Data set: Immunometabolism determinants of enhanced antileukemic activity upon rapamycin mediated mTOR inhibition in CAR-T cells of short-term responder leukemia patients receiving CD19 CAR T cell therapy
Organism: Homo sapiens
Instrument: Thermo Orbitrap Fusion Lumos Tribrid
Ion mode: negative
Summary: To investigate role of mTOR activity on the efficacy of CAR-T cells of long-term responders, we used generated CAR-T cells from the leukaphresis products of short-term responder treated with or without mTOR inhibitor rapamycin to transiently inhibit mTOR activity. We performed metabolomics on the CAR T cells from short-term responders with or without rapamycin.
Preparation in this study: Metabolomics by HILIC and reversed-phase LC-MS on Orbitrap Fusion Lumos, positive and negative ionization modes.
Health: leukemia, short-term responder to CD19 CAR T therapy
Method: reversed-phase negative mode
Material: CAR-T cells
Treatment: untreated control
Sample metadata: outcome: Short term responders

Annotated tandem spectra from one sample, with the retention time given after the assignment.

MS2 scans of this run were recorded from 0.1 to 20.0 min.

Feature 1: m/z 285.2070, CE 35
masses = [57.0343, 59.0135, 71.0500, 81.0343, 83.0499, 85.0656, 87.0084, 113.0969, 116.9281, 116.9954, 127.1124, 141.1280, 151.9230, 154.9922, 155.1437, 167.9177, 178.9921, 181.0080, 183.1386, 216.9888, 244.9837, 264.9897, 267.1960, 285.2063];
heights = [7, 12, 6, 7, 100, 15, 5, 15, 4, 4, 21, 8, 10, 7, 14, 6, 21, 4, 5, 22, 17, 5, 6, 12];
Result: Composition C16H29O4-; not identified further. Likely class: Fatty Acyls. (p = 1.00). Retention time: 13.31 min.
Fragment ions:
- 57.0343 = C3H5O-
- 59.0135 = C2H3O2-
- 71.0500 = C4H7O-
- 81.0343 = C5H5O-
- 83.0499 = C5H7O-
- 85.0656 = C5H9O-
- 87.0084 = C3H3O3-
- 113.0969 = C7H13O-
- 127.1124 = C8H15O-
- 141.1280 = C9H17O-
- 155.1437 = C10H19O-
- 183.1386 = C11H19O2-
- 267.1960 = C16H27O3- (loss of H2O)
- 285.2063 = C16H29O4- precursor

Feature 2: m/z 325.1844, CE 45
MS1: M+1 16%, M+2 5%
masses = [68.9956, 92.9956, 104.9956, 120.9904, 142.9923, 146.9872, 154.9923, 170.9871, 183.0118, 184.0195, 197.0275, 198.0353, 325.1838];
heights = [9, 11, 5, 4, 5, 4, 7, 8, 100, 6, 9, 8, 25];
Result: Ion C18H29O3S-, likely [M-H]- of C18H30O3S; structure open. Likely class: Benzene and substituted derivatives. (p = 1.00). Retention time: 16.53 min.
Fragment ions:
- 183.0118 = C8H7O3S-
- 197.0275 = C9H9O3S-
- 325.1838 = C18H29O3S- precursor
Chance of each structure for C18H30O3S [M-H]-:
- 4-dodecan-3-ylbenzenesulfonic acid, CCCCCCCCCC(CC)c1ccc(S(=O)(=O)O)cc1, p=0.17
- 4-dodecan-2-ylbenzenesulfonic acid, CCCCCCCCCCC(C)c1ccc(S(=O)(=O)O)cc1, p=0.06
- Dodecylbenzenesulfonic acid, CCCCCCCCCCCCc1ccc(S(=O)(=O)O)cc1, p=0.03
- none of these, p=0.74

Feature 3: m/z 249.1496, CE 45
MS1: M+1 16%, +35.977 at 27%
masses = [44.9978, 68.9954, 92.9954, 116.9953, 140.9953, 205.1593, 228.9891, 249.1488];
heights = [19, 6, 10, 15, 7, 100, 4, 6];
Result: Ion C15H21O3-, likely [M-H]- of C15H22O3; structure open. (p = 0.99). Retention time: 14.83 min.
Fragment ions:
- 44.9978 = CHO2-
- 205.1593 = C14H21O- (loss of CO2)
- 249.1488 = C15H21O3- precursor

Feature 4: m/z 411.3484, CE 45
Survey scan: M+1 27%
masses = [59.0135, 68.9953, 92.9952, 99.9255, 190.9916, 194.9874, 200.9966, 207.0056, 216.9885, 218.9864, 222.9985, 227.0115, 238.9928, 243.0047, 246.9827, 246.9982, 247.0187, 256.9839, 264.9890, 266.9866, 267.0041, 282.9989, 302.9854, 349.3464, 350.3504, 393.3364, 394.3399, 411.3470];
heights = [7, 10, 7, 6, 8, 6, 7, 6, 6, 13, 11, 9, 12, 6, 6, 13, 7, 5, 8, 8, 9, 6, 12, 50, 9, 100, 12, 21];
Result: Ion C25H47O4-, likely [M-H]- of C25H48O4; structure open. Likely class: Fatty Acyls. (p = 0.98). Retention time: 15.61 min.
Fragment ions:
- 59.0135 = C2H3O2-
- 349.3464 = C24H45O- (loss of CH2O3)
- 393.3364 = C25H45O3- (loss of H2O)
- 411.3470 = C25H47O4- precursor

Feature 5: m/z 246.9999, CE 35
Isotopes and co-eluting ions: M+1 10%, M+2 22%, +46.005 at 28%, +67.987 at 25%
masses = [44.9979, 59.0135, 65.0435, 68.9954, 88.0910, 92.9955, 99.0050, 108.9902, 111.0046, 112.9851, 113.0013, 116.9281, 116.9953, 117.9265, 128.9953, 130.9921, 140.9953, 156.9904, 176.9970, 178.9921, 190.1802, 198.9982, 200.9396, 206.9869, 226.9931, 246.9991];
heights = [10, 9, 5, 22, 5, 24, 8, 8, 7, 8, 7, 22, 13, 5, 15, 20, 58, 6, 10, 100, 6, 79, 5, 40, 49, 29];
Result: Ion C8H2F7O-, likely [M-H]- of C8H3F7O; structure open. (p = 0.90). Retention time: 13.18 min.
Fragment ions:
- 68.9954 = CF3-
- 92.9955 = C3F3-
- 108.9902 = C3F3O-
- 116.9953 = C5F3-
- 176.9970 = C7HF4O- (loss of CHF3)
- 178.9921 = C7F5- (loss of CH2F2O)
- 198.9982 = C7HF6- (loss of CHFO)
- 226.9931 = C8HF6O- (loss of HF)
- 246.9991 = C8H2F7O- precursor
Chance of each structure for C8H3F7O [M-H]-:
- 4-fluoro-3,5-bis(trifluoromethyl)phenol, Oc1cc(C(F)(F)F)c(F)c(C(F)(F)F)c1, p=0.10
- 2-fluoro-3,5-bis(trifluoromethyl)phenol, Oc1cc(C(F)(F)F)cc(C(F)(F)F)c1F, p=0.08
- 3-fluoro-4,5-bis(trifluoromethyl)phenol, Oc1cc(F)c(C(F)(F)F)c(C(F)(F)F)c1, p=0.07
- 2-fluoro-3,4-bis(trifluoromethyl)phenol, Oc1ccc(C(F)(F)F)c(C(F)(F)F)c1F, p=0.04
- 3-fluoro-2,5-bis(trifluoromethyl)phenol, Oc1cc(C(F)(F)F)cc(F)c1C(F)(F)F, p=0.04
- none of these, p=0.67

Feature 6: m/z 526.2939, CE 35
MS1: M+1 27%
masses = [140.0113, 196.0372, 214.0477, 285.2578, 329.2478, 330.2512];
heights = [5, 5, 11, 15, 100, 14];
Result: LPE 22:5, C27H46NO7P, [M-H]-; lysophosphatidylethanolamine by its class-specific fragments. The chain is known only by its carbons and double bonds. Retention time: 14.19 min.
Fragment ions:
- 140.0113 = C2H7NO4P-
- 196.0372 = C5H11NO5P-
- 214.0477 = C5H13NO6P-
- 285.2578 = C21H33-
- 329.2478 = C22H33O2-

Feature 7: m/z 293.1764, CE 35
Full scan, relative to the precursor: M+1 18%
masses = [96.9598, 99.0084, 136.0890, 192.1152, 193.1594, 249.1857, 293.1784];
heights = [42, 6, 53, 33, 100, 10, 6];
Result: Ion C17H25O4-, likely [M-H]- of C17H26O4; structure open. (p = 0.98). Retention time: 13.47 min.
Fragment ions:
- 99.0084 = C4H3O3-
- 136.0890 = C9H12O-•
- 192.1152 = C12H16O2-•
- 193.1594 = C13H21O-
- 249.1857 = C16H25O2- (loss of CO2)

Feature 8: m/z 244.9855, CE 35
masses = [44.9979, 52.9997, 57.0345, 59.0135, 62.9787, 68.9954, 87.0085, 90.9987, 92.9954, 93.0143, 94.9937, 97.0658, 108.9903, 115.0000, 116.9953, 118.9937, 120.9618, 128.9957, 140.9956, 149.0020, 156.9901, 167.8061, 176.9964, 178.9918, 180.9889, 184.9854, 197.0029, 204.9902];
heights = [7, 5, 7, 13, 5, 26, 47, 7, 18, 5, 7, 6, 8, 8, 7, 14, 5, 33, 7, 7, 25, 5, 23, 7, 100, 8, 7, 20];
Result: Composition C5H3F5NaO4-; not identified further. This ion alone may not settle the call. (p = 0.93). Retention time: 12.18 min.
Fragment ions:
- 44.9979 = CHO2-
- 59.0135 = C2H3O2-
- 87.0085 = C3H3O3-
- 118.9937 = C4HF2O2-
- 128.9957 = C3H3FNaO3-
- 140.9956 = C4HF4O-
- 149.0020 = C3H2F5O- (loss of C2HNaO3)
- 180.9889 = C4H2F4NaO2- (loss of CHFO2)
- 184.9854 = C5HF4O3- (loss of H2FNaO)

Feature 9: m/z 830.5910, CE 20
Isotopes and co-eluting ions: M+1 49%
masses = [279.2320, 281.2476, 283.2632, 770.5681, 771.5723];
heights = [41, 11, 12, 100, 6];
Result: Level 3: PC 36:2 | C44H84NO8P | [M+HCOO]-. Only the total of carbons and double bonds is known. Retention time: 14.41 min.
Fragment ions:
- 279.2320 = C18H31O2-
- 281.2476 = C18H33O2-
- 283.2632 = C18H35O2-
- 770.5681 = C43H81NO8P- (loss of C2H4O2)

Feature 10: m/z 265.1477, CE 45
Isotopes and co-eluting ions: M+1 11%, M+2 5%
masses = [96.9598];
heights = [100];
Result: Dodecyl sulfate, CCCCCCCCCCCCOS(=O)(=O)O or a close isomer (C12H26O4S, [M-H]-). Likely class: Organic sulfuric acids and derivatives. (p = 0.91). Retention time: 12.76 min.
Fragment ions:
- 96.9598 = HO4S-
Chance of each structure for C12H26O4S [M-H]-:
- Dodecyl sulfate, CCCCCCCCCCCCOS(=O)(=O)O, p=0.91
- none of these, p=0.09

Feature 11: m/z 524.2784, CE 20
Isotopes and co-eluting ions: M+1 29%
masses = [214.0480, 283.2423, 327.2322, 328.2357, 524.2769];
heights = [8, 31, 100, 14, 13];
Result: Level 3: LPE 22:6 | C27H44NO7P | [M-H]-. Retention time: 14.00 min.
Fragment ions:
- 214.0480 = C5H13NO6P-
- 283.2423 = C21H31-
- 327.2322 = C22H31O2-
- 524.2769 = C27H43NO7P- precursor

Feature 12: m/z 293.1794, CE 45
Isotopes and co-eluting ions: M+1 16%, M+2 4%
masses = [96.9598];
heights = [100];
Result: Ion C14H29O4S-, likely [M-H]- of C14H30O4S; structure open. Likely class: Organic sulfuric acids and derivatives. (p = 0.93). Retention time: 15.33 min.
Fragment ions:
- 96.9598 = HO4S-
Chance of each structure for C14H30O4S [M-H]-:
- sodium-tetradecyl-sulfate, CCCCC(CC)CCC(CC(C)C)OS(=O)(=O)O, p=0.41
- Myristyl sulfate, CCCCCCCCCCCCCCOS(=O)(=O)O, p=0.07
- 7-methyltridecyl hydrogen sulfate, CCCCCCC(C)CCCCCCOS(=O)(=O)O, p=0.04
- 12-methyltridecyl hydrogen sulfate, CC(C)CCCCCCCCCCCOS(=O)(=O)O, p=0.04
- none of these, p=0.44

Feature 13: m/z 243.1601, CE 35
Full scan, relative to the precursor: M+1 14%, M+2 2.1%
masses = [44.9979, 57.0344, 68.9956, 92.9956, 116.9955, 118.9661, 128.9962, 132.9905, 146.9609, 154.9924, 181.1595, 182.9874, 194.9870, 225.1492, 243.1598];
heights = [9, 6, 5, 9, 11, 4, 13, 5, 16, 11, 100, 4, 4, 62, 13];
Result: Ion C13H23O4-, likely [M-H]- of C13H24O4; structure open. Likely class: Fatty Acyls. (p = 0.96). Retention time: 12.80 min.
Fragment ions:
- 44.9979 = CHO2-
- 57.0344 = C3H5O-
- 181.1595 = C12H21O- (loss of CH2O3)
- 225.1492 = C13H21O3- (loss of H2O)
- 243.1598 = C13H23O4- precursor
Chance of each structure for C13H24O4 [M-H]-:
- Brassylic acid, O=C(O)CCCCCCCCCCCC(=O)O, p=0.22
- 2-propan-2-yldecanedioic acid, CC(C)C(CCCCCCCC(=O)O)C(=O)O, p=0.06
- none of these, p=0.72

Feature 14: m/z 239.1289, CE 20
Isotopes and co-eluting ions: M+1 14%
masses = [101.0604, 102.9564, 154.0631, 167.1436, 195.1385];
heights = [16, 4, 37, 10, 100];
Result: Ion C13H19O4-, likely [M-H]- of C13H20O4; structure open. (p = 0.98). Retention time: 13.37 min.
Fragment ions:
- 101.0604 = C5H9O2-
- 154.0631 = C8H10O3-•
- 167.1436 = C11H19O- (loss of C2O3)
- 195.1385 = C12H19O2- (loss of CO2)
Chance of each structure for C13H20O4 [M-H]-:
- CC(C)CC(=O)C1=C(O)C(CC(C)C)OC1=O, p=0.07
- CC(C)(C)C(=O)C1(O)OC(=O)C=C1C(C)(C)C (in silico), p=0.07
- none of these, p=0.86

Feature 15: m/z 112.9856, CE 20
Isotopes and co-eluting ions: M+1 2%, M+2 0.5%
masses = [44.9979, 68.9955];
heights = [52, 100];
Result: Composition C2F3O2-; not identified further. Likely class: Carboxylic acids and derivatives. Possibly formed in the source. (p = 0.98). Retention time: 12.51 min.
Fragment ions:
- 68.9955 = CF3- (loss of CO2)

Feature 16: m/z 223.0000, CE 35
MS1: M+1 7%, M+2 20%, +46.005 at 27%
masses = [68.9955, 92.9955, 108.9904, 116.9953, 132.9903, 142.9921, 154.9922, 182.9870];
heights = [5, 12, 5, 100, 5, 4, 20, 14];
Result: Ion C6H2F7O-, likely [M-H]- of C6H3F7O; structure open. (p = 0.92). Retention time: 12.35 min.
Fragment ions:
- 68.9955 = CF3-
- 92.9955 = C3F3-
- 108.9904 = C3F3O-
- 116.9953 = C5F3-
- 142.9921 = C4F5- (loss of C2H2F2O)
- 154.9922 = C5F5- (loss of CH2F2O)

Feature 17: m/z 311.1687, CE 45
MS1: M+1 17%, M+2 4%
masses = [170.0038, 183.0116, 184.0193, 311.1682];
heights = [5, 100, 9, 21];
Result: Ion C17H27O3S-, likely [M-H]- of C17H28O3S; structure open. Likely class: Benzene and substituted derivatives. (p = 0.98). Retention time: 16.60 min.
Fragment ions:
- 183.0116 = C8H7O3S-
- 311.1682 = C17H27O3S- precursor
Chance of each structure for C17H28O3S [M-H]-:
- 4-undecan-3-ylbenzenesulfonic acid, CCCCCCCCC(CC)c1ccc(S(=O)(=O)O)cc1, p=0.13
- 4-undecan-6-ylbenzenesulfonic acid, CCCCCC(CCCCC)c1ccc(S(=O)(=O)O)cc1, p=0.11
- C11-LAS, CCCCCCC(CCCC)c1ccc(S(=O)(=O)O)cc1, p=0.07
- 4-undecan-2-ylbenzenesulfonic acid, CCCCCCCCCC(C)c1ccc(S(=O)(=O)O)cc1, p=0.07
- none of these, p=0.62

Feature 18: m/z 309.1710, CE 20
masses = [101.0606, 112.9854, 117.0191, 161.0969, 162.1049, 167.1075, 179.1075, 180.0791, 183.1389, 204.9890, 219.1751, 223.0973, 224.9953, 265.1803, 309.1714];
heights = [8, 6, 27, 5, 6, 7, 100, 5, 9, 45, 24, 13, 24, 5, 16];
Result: Ion C17H25O5-, likely [M-H]- of C17H26O5; structure open. (p = 0.95). Retention time: 13.12 min.
Fragment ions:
- 101.0606 = C5H9O2-
- 117.0191 = C4H5O4-
- 161.0969 = C11H13O-
- 167.1075 = C10H15O2-
- 179.1075 = C11H15O2-
- 183.1389 = C11H19O2-
- 219.1751 = C15H23O- (loss of C2H2O4)
- 223.0973 = C12H15O4- (loss of C5H10O)
- 265.1803 = C16H25O3- (loss of CO2)
- 309.1714 = C17H25O5- precursor

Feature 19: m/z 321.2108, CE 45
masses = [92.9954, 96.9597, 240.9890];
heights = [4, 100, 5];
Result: Ion C16H33O4S-, likely [M-H]- of C16H34O4S; structure open. Likely class: Organic sulfuric acids and derivatives. (p = 0.98). Retention time: 15.43 min.
Fragment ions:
- 96.9597 = HO4S-
Chance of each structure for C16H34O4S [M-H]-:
- Hexadecyl sulfate, CCCCCCCCCCCCCCCCOS(=O)(=O)O, p=0.08
- 2-hexyldecyl hydrogen sulfate, CCCCCCCCC(CCCCCC)COS(=O)(=O)O, p=0.08
- none of these, p=0.84
